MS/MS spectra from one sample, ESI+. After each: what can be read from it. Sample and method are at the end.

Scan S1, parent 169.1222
57.0702 (42) (C4H9+)
67.0544 (95) (C5H7+)
69.0700 (52) (C5H9+)
71.0491 (61) (C4H7O+ (C6H10O lost))
79.0542 (36)
81.0700 (298) (C6H9+ (C4H8O2 lost))
83.0856 (38)
85.0648 (38)
91.0542 (58) (C7H7+ (C3H10O2 lost))
93.0700 (237) (C7H9+ (C3H8O2 lost))
95.0493 (45) (C6H7O+ (C4H10O lost))
95.0856 (251) (C7H11+ (C3H6O2 lost))
99.0443 (28)
99.0801 (35)
105.0699 (73) (C8H9+ (C2H8O2 lost))
107.0856 (1000) (C8H11+ (C2H6O2 lost))
109.0649 (288) (C7H9O+ (C3H8O lost))
109.1012 (324) (C8H13+ (C2H4O2 lost))
111.0441 (36)
111.0805 (52) (C7H11O+ (C3H6O lost))
113.0594 (29)
123.0805 (182) (C8H11O+ (C2H6O lost))
123.1169 (527) (C9H15+ (CH2O2 lost))
133.1013 (253) (C10H13+ (2 H2O lost))
141.1275 (29)
151.0755 (58)
151.1118 (546) (C10H15O+ (H2O lost))
169.1226 (269) (C10H17O2+ (precursor))
Call: Ion C10H17O2+, likely [M+H]+ of C10H16O2; structure open. RT = 1261 s

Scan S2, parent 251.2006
59.0494 (332) (C3H7O+)
67.0545 (95) (C5H7+)
79.0544 (75) (C6H7+)
81.0699 (234) (C6H9+)
85.0647 (70) (C5H9O+)
93.0701 (156) (C7H9+)
95.0856 (249) (C7H11+)
99.0805 (108) (C6H11O+)
107.0856 (122) (C8H11+)
109.1014 (206) (C8H13+)
117.0911 (97) (C6H13O2+)
119.0856 (67) (C9H11+)
121.1014 (213)
123.1168 (110) (C9H15+)
125.0961 (240) (C8H13O+)
133.1013 (84) (C10H13+)
135.0807 (84) (C9H11O+)
135.1169 (203) (C10H15+)
137.1325 (82) (C10H17+)
139.0393 (75)
149.0963 (112) (C10H13O+)
181.1221 (92) (C11H17O2+ (C5H10 lost))
191.1795 (213) (C14H23+ (C2H4O2 lost))
205.1956 (75) (C15H25+ (CH2O2 lost))
215.1798 (150) (C16H23+ (2 H2O lost))
219.1739 (120) (C15H23O+ (CH4O lost))
233.1900 (211) (C16H25O+ (H2O lost))
251.2003 (1000) (C16H27O2+ (precursor))
Call: Ion formula C16H27O2+; adduct and structure open. RT = 1266 s

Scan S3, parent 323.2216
50.9345 (41)
57.0337 (37)
78.9443 (39)
79.0545 (45) (C6H7+)
81.0701 (46) (C6H9+)
85.0650 (79) (C5H9O+)
93.0697 (40) (C7H9+)
95.0492 (156) (C6H7O+)
107.0856 (44) (C8H11+)
109.0649 (102) (C7H9O+)
111.0528 (39)
113.0597 (1000) (C6H9O2+)
124.8951 (43)
135.0807 (71) (C9H11O+)
145.1013 (50) (C11H13+)
147.0808 (58) (C10H11O+)
147.1173 (50) (C11H15+)
161.0967 (50) (C11H13O+)
227.1792 (53) (C17H23+ (C2H8O4 lost))
240.2473 (39)
255.1743 (73) (C18H23O+ (CH8O3 lost))
264.8604 (43)
273.1855 (224) (C18H25O2+ (CH6O2 lost))
287.2011 (39)
291.1956 (431) (C18H27O3+ (CH4O lost))
305.2113 (86) (C19H29O3+ (H2O lost))
323.2205 (361) (C19H31O4+ (precursor))
Call: Ion C19H31O4+, likely [M+H]+ of C19H30O4; structure open. RT = 1269 s

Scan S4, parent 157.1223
55.0546 (310) (C4H7+)
57.0702 (54) (C4H9+)
67.0544 (86) (C5H7+ (C4H10O2 lost))
69.0700 (1000) (C5H9+ (C4H8O2 lost))
71.0493 (81) (C4H7O+ (C5H10O lost))
79.0543 (176) (C6H7+ (C3H10O2 lost))
81.0699 (356) (C6H9+ (C3H8O2 lost))
83.0493 (117) (C5H7O+ (C4H10O lost))
83.0856 (256) (C6H11+ (C3H6O2 lost))
93.0700 (485) (C7H9+ (C2H8O2 lost))
95.0491 (51) (C6H7O+ (C3H10O lost))
95.0856 (323) (C7H11+ (C2H6O2 lost))
97.0649 (513) (C6H9O+ (C3H8O lost))
97.1013 (651) (C7H13+ (C2H4O2 lost))
99.0804 (70) (C6H11O+ (C3H6O lost))
101.0235 (49)
101.0598 (73) (C5H9O2+ (C4H8 lost))
111.0443 (71)
111.0806 (458) (C7H11O+ (C2H6O lost))
111.1169 (450) (C8H15+ (CH2O2 lost))
115.0755 (57) (C6H11O2+ (C3H6 lost))
121.0649 (52)
121.1013 (663)
129.0911 (52) (C7H13O2+ (C2H4 lost))
139.0755 (618)
139.1119 (867) (C9H15O+ (H2O lost))
143.0341 (52)
157.1225 (280) (C9H17O2+ (precursor))
Call: Ion C9H17O2+, likely [M+H]+ of C9H16O2; structure open. RT = 1271 s.
Possible structures for C9H16O2 [M+H]+ (probability): Hept-trans-2-en-1-yl acetate, CCCCC=CCOC(C)=O, p=0.03; hex-2-en-1-yl propanoate, CCCC=CCOC(=O)CC, p=0.03; Delta-nonalactone, CCCCC1CCCC(=O)O1, p=0.03; Allyl hexanoate, C=CCOC(=O)CCCCC, p=0.03; none of these, p=0.88

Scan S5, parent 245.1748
55.9276 (31)
57.0702 (104) (C4H9+)
60.0029 (37)
67.0544 (37)
69.0702 (48) (C5H9+)
87.0442 (327) (C4H7O2+)
93.0700 (40) (C7H9+)
95.0857 (48) (C7H11+)
107.0857 (48) (C8H11+)
115.0391 (1000) (C5H7O3+)
133.0496 (260) (C5H9O4+)
135.1169 (158) (C10H15+)
149.1797 (36)
153.1275 (170) (C10H17O+ (C3H8O3 lost))
161.0147 (37)
171.1017 (113) (C9H15O3+ (C4H10O lost))
171.1176 (45)
175.8242 (37)
186.2333 (46)
189.1125 (72) (C9H17O4+ (C4H8 lost))
215.0412 (36)
231.1594 (279) (C12H23O4+ (CH2 lost))
Call: Ion C13H25O4+, likely [M+H]+ of C13H24O4; structure open. RT = 1272 s.
Possible structures for C13H24O4 [M+H]+ (probability): dibutyl pentanedioate, CCCCOC(=O)CCCC(=O)OCCCC, p=0.11; bis(2-methylpropyl) pentanedioate, CC(C)COC(=O)CCCC(=O)OCC(C)C, p=0.09; dibutyl 2-methylbutanedioate, CCCCOC(=O)CC(C)C(=O)OCCCC, p=0.06; none of these, p=0.74

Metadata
Source given for the study: environmental samples
Run details: extract: PPL solid-phase extraction; method: laboratory 24; material: algae extract
Data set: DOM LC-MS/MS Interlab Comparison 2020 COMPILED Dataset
